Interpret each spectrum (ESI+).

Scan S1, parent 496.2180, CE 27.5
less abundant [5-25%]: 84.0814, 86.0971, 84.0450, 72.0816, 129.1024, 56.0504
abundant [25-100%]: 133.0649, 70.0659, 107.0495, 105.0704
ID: The ion is C24H34NO10+.
Peak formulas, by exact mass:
  105.0704 C8H9+
  107.0495 C7H7O+
  133.0649 C9H9O+

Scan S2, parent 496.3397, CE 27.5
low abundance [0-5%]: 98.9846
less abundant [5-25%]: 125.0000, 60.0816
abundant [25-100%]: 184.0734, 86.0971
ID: Lipid: LPC 16:0 (C24H50NO7P, [M+H]+).
Peak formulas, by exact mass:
  60.0816 C3H10N+
  86.0971 C5H12N+
  125.0000 C2H6O4P+
  184.0734 C5H15NO4P+

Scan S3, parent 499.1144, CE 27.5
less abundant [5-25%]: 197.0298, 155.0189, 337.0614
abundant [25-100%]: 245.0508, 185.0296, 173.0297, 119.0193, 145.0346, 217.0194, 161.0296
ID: Unknown.

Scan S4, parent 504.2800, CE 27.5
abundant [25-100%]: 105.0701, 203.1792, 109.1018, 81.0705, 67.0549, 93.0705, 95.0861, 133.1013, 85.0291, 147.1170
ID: Likely formula C24H38O10 ([M+NH4]+, ion C24H42NO10+).
Peak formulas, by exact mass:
  67.0549 C5H7+
  81.0705 C6H9+
  85.0291 C4H5O2+
  93.0705 C7H9+
  95.0861 C7H11+
  105.0701 C8H9+
  109.1018 C8H13+
  133.1013 C10H13+
  147.1170 C11H15+
  203.1792 C15H23+

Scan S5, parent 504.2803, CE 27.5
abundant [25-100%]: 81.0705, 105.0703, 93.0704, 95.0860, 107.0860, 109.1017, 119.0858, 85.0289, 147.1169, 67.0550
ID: The ion is C24H42NO10+.
Peak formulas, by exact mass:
  67.0550 C5H7+
  81.0705 C6H9+
  85.0289 C4H5O2+
  93.0704 C7H9+
  95.0860 C7H11+
  105.0703 C8H9+
  107.0860 C8H11+
  109.1017 C8H13+
  119.0858 C9H11+
  147.1169 C11H15+

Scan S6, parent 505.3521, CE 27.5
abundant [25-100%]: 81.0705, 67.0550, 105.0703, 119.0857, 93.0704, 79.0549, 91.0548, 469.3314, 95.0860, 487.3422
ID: The ion is C30H49O6+.
Peak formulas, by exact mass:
  67.0550 C5H7+
  79.0549 C6H7+
  81.0705 C6H9+
  91.0548 C7H7+
  93.0704 C7H9+
  95.0860 C7H11+
  105.0703 C8H9+
  119.0857 C9H11+
  469.3314 C30H45O4+ (2 H2O lost)
  487.3422 C30H47O5+ (H2O lost)

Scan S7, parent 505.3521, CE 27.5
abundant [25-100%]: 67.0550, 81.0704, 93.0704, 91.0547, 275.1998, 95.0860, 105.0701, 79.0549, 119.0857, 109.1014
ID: The ion is C30H49O6+.
Peak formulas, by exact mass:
  67.0550 C5H7+
  79.0549 C6H7+
  81.0704 C6H9+
  91.0547 C7H7+
  93.0704 C7H9+
  95.0860 C7H11+
  105.0701 C8H9+
  109.1014 C8H13+
  119.0857 C9H11+

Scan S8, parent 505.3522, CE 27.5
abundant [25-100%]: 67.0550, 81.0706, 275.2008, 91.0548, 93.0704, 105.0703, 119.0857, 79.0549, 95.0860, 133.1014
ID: The ion is C30H49O6+.
Peak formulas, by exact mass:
  67.0550 C5H7+
  79.0549 C6H7+
  81.0706 C6H9+
  91.0548 C7H7+
  93.0704 C7H9+
  95.0860 C7H11+
  105.0703 C8H9+
  119.0857 C9H11+
  133.1014 C10H13+
  275.2008 C18H27O2+

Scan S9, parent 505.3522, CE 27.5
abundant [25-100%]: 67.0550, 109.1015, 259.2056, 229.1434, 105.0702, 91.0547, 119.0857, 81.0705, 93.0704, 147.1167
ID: The ion is C30H49O6+.
Peak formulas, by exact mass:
  67.0550 C5H7+
  81.0705 C6H9+
  91.0547 C7H7+
  93.0704 C7H9+
  105.0702 C8H9+
  109.1015 C8H13+
  119.0857 C9H11+
  147.1167 C11H15+
  229.1434 C12H21O4+
  259.2056 C18H27O+

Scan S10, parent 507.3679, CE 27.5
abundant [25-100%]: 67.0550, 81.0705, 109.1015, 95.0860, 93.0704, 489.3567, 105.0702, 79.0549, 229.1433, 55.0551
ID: The ion is C30H51O6+.
Peak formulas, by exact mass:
  55.0551 C4H7+
  67.0550 C5H7+
  79.0549 C6H7+
  81.0705 C6H9+
  93.0704 C7H9+
  95.0860 C7H11+
  105.0702 C8H9+
  109.1015 C8H13+
  229.1433 C12H21O4+

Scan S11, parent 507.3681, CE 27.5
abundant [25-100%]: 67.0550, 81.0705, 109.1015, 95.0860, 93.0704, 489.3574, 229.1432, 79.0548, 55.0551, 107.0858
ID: The ion is C30H51O6+.
Peak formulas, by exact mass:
  55.0551 C4H7+
  67.0550 C5H7+
  79.0548 C6H7+
  81.0705 C6H9+
  93.0704 C7H9+
  95.0860 C7H11+
  107.0858 C8H11+
  109.1015 C8H13+
  229.1432 C12H21O4+
  489.3574 C30H49O5+ (H2O lost)

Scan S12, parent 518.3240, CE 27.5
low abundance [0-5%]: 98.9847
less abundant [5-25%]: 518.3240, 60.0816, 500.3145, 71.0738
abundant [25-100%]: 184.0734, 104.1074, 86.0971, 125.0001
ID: Level 3: LPC 18:3 | C26H48NO7P | [M+H]+.
Peak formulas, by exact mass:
  60.0816 C3H10N+
  86.0971 C5H12N+
  98.9847 H4O4P+
  104.1074 C5H14NO+
  125.0001 C2H6O4P+
  184.0734 C5H15NO4P+
  500.3145 C26H47NO6P+ (H2O lost)
  518.3240 C26H49NO7P+ precursor

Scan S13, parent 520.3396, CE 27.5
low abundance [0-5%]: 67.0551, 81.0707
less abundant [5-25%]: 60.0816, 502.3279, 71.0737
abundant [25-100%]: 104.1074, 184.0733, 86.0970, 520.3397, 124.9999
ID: [M+H]+ of LPC 18:2, C26H50NO7P (rule-based lipid annotation). The chain is known only by its carbons and double bonds.
Peak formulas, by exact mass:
  60.0816 C3H10N+
  86.0970 C5H12N+
  104.1074 C5H14NO+
  124.9999 C2H6O4P+
  184.0733 C5H15NO4P+
  520.3397 C26H51NO7P+ precursor

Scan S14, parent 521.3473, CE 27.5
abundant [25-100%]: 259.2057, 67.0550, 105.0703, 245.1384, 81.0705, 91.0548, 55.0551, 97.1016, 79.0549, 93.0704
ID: The ion is C30H49O7+.
Peak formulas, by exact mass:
  55.0551 C4H7+
  67.0550 C5H7+
  79.0549 C6H7+
  81.0705 C6H9+
  91.0548 C7H7+
  93.0704 C7H9+
  97.1016 C7H13+
  105.0703 C8H9+
  245.1384 C12H21O5+
  259.2057 C18H27O+

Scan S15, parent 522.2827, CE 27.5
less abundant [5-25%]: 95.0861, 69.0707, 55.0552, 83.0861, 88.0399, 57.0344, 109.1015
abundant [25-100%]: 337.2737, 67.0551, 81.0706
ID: The ion is C24H45NO9P+.
Peak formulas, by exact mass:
  55.0552 C4H7+
  57.0344 C3H5O+
  67.0551 C5H7+
  69.0707 C5H9+
  81.0706 C6H9+
  83.0861 C6H11+
  88.0399 C3H6NO2+
  95.0861 C7H11+
  109.1015 C8H13+
  337.2737 C21H37O3+ (C3H8NO6P lost)

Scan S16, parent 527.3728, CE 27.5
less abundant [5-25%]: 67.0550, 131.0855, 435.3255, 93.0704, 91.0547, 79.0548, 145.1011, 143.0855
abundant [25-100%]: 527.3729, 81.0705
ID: The ion is C33H51O5+.
Peak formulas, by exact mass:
  67.0550 C5H7+
  79.0548 C6H7+
  81.0705 C6H9+
  91.0547 C7H7+
  93.0704 C7H9+
  131.0855 C10H11+
  143.0855 C11H11+
  145.1011 C11H13+
  527.3729 C33H51O5+ precursor

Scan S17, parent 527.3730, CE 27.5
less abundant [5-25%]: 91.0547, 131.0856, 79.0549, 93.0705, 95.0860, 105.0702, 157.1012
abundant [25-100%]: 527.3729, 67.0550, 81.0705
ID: The ion is C33H51O5+.
Peak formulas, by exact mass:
  67.0550 C5H7+
  79.0549 C6H7+
  81.0705 C6H9+
  91.0547 C7H7+
  93.0705 C7H9+
  95.0860 C7H11+
  105.0702 C8H9+
  131.0856 C10H11+
  157.1012 C12H13+
  527.3729 C33H51O5+ precursor

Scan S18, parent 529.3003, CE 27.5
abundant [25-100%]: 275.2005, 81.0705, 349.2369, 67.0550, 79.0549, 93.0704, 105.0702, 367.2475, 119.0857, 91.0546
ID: The ion is C27H45O10+.
Peak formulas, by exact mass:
  67.0550 C5H7+
  79.0549 C6H7+
  81.0705 C6H9+
  91.0546 C7H7+
  93.0704 C7H9+
  105.0702 C8H9+
  119.0857 C9H11+
  275.2005 C18H27O2+
Possible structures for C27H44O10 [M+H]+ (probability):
  CCC=CCC1C(=O)C=CC1CCCCCCCC(=O)OCC(O)COC1OC(CO)C(O)C(O)C1O, p=0.11
  something else, p=0.89

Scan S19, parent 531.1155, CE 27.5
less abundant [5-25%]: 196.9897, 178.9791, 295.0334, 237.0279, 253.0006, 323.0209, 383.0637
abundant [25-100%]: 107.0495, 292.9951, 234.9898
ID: No annotation.

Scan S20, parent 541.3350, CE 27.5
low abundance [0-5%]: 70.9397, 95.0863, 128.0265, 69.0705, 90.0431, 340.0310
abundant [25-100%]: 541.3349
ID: Unassigned.

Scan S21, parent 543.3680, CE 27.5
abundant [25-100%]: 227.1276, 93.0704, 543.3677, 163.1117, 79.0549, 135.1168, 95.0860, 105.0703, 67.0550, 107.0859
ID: The ion is C33H51O6+.
Peak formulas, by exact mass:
  67.0550 C5H7+
  79.0549 C6H7+
  93.0704 C7H9+
  95.0860 C7H11+
  105.0703 C8H9+
  107.0859 C8H11+
  135.1168 C10H15+
  163.1117 C11H15O+
  227.1276 C12H19O4+
  543.3677 C33H51O6+ precursor

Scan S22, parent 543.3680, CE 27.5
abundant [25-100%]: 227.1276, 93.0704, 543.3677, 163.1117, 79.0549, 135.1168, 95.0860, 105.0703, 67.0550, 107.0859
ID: The ion is C33H51O6+.
Peak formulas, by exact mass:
  67.0550 C5H7+
  79.0549 C6H7+
  93.0704 C7H9+
  95.0860 C7H11+
  105.0703 C8H9+
  107.0859 C8H11+
  135.1168 C10H15+
  163.1117 C11H15O+
  227.1276 C12H19O4+
  543.3677 C33H51O6+ precursor

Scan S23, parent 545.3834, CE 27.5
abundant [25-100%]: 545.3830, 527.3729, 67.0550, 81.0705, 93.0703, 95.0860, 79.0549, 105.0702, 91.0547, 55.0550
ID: The ion is C33H53O6+.
Peak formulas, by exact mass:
  55.0550 C4H7+
  67.0550 C5H7+
  79.0549 C6H7+
  81.0705 C6H9+
  91.0547 C7H7+
  93.0703 C7H9+
  95.0860 C7H11+
  105.0702 C8H9+
  527.3729 C33H51O5+ (H2O lost)
  545.3830 C33H53O6+ precursor

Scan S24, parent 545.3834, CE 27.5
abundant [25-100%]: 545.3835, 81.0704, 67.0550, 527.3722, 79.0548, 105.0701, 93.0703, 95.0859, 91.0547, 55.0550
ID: The ion is C33H53O6+.
Peak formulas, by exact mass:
  55.0550 C4H7+
  67.0550 C5H7+
  79.0548 C6H7+
  81.0704 C6H9+
  91.0547 C7H7+
  93.0703 C7H9+
  95.0859 C7H11+
  105.0701 C8H9+
  545.3835 C33H53O6+ precursor

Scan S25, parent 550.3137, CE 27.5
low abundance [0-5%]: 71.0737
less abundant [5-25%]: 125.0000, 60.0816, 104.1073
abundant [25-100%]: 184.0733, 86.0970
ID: The ion is C26H49NO9P+. Likely class: Glycerophospholipids.
Peak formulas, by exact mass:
  60.0816 C3H10N+
  86.0970 C5H12N+
  104.1073 C5H14NO+
  125.0000 C2H6O4P+
  184.0733 C5H15NO4P+

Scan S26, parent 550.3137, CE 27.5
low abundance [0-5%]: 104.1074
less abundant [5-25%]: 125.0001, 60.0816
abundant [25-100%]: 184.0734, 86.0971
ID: The ion is C26H49NO9P+. Likely class: Glycerophospholipids.
Peak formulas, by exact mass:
  60.0816 C3H10N+
  86.0971 C5H12N+
  125.0001 C2H6O4P+
  184.0734 C5H15NO4P+

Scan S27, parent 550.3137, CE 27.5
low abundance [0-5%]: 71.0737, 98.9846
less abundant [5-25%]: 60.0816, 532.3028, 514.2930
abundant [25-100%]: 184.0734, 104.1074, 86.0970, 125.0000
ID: The ion is C26H49NO9P+. Likely class: Glycerophospholipids.
Peak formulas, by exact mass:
  60.0816 C3H10N+
  86.0970 C5H12N+
  104.1074 C5H14NO+
  125.0000 C2H6O4P+
  184.0734 C5H15NO4P+
  514.2930 C26H45NO7P+ (2 H2O lost)

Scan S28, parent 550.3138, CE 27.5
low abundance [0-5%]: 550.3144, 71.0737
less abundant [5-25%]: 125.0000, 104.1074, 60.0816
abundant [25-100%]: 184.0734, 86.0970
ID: The ion is C26H49NO9P+.
Peak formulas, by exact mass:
  60.0816 C3H10N+
  86.0970 C5H12N+
  104.1074 C5H14NO+
  125.0000 C2H6O4P+
  184.0734 C5H15NO4P+
  550.3144 C26H49NO9P+ precursor

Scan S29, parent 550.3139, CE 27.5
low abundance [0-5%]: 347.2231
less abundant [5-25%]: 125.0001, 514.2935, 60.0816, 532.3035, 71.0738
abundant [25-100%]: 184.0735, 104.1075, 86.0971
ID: The ion is C26H49NO9P+.
Peak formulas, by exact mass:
  60.0816 C3H10N+
  86.0971 C5H12N+
  104.1075 C5H14NO+
  125.0001 C2H6O4P+
  184.0735 C5H15NO4P+
  514.2935 C26H45NO7P+ (2 H2O lost)
  532.3035 C26H47NO8P+ (H2O lost)

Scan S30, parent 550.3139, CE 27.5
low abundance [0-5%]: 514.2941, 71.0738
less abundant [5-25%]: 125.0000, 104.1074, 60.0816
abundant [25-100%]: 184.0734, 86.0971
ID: The ion is C26H49NO9P+.
Peak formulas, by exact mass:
  60.0816 C3H10N+
  86.0971 C5H12N+
  104.1074 C5H14NO+
  125.0000 C2H6O4P+
  184.0734 C5H15NO4P+

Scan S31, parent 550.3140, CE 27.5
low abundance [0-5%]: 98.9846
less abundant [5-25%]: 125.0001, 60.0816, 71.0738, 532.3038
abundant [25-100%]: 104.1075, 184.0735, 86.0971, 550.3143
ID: The ion is C26H49NO9P+.
Peak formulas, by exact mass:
  60.0816 C3H10N+
  86.0971 C5H12N+
  104.1075 C5H14NO+
  125.0001 C2H6O4P+
  184.0735 C5H15NO4P+
  532.3038 C26H47NO8P+ (H2O lost)
  550.3143 C26H49NO9P+ precursor

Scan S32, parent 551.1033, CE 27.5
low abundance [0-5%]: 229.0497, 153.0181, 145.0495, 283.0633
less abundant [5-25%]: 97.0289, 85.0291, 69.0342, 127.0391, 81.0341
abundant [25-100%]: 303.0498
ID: Level 2: Quercetin 3-O-malonylglucoside | C24H22O15 | [M+H]+ | O=C(O)CC(=O)OCC1OC(Oc2c(-c3ccc(O)c(O)c3)oc3cc(O)cc(O)c3c2=O)C(O)C(O)C1O Stereochemistry is not determined.
Peak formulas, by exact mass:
  69.0342 C4H5O+
  81.0341 C5H5O+
  85.0291 C4H5O2+
  97.0289 C5H5O2+
  127.0391 C6H7O3+
  145.0495 C6H9O4+
  153.0181 C7H5O4+
  229.0497 C13H9O4+
  303.0498 C15H11O7+

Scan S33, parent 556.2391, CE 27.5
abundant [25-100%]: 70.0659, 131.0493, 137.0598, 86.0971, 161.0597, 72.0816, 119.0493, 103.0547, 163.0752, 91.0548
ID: The ion is C26H38NO12+.
Peak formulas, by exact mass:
  91.0548 C7H7+
  103.0547 C8H7+
  119.0493 C8H7O+
  131.0493 C9H7O+
  137.0598 C8H9O2+
  161.0597 C10H9O2+
  163.0752 C10H11O2+

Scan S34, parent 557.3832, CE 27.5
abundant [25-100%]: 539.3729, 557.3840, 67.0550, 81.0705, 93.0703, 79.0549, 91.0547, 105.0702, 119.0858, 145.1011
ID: The ion is C34H53O6+.
Peak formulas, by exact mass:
  67.0550 C5H7+
  79.0549 C6H7+
  81.0705 C6H9+
  91.0547 C7H7+
  93.0703 C7H9+
  105.0702 C8H9+
  119.0858 C9H11+
  145.1011 C11H13+
  539.3729 C34H51O5+ (H2O lost)
  557.3840 C34H53O6+ precursor

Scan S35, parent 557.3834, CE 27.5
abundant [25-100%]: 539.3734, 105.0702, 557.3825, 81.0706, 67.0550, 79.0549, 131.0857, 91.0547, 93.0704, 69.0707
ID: The ion is C34H53O6+.
Peak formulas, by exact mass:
  67.0550 C5H7+
  69.0707 C5H9+
  79.0549 C6H7+
  81.0706 C6H9+
  91.0547 C7H7+
  93.0704 C7H9+
  105.0702 C8H9+
  131.0857 C10H11+
  539.3734 C34H51O5+ (H2O lost)
  557.3825 C34H53O6+ precursor

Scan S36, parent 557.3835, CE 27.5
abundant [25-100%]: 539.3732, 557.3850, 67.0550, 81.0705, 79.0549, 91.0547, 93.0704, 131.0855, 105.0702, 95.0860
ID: The ion is C34H53O6+.
Peak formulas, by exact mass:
  67.0550 C5H7+
  79.0549 C6H7+
  81.0705 C6H9+
  91.0547 C7H7+
  93.0704 C7H9+
  95.0860 C7H11+
  105.0702 C8H9+
  131.0855 C10H11+
  539.3732 C34H51O5+ (H2O lost)
  557.3850 C34H53O6+ precursor

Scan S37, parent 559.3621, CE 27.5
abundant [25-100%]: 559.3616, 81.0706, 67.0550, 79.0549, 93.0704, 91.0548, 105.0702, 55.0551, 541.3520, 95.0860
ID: The ion is C33H51O7+.
Peak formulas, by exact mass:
  55.0551 C4H7+
  67.0550 C5H7+
  79.0549 C6H7+
  81.0706 C6H9+
  91.0548 C7H7+
  93.0704 C7H9+
  95.0860 C7H11+
  105.0702 C8H9+
  559.3616 C33H51O7+ precursor

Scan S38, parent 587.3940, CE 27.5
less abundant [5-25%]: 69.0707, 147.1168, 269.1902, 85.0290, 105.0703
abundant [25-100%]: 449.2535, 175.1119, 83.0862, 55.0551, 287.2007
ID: The ion is C35H55O7+.
Peak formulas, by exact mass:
  55.0551 C4H7+
  69.0707 C5H9+
  83.0862 C6H11+
  85.0290 C4H5O2+
  105.0703 C8H9+
  147.1168 C11H15+
  175.1119 C12H15O+
  269.1902 C19H25O+
  287.2007 C19H27O2+
  449.2535 C25H37O7+ (C10H18 lost)

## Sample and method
Study organism: Cucurbita moschata
Instrument: Q Exactive
Project: Reference metabolome of Cucurbita moschata, several tissues, redundant spectra removed
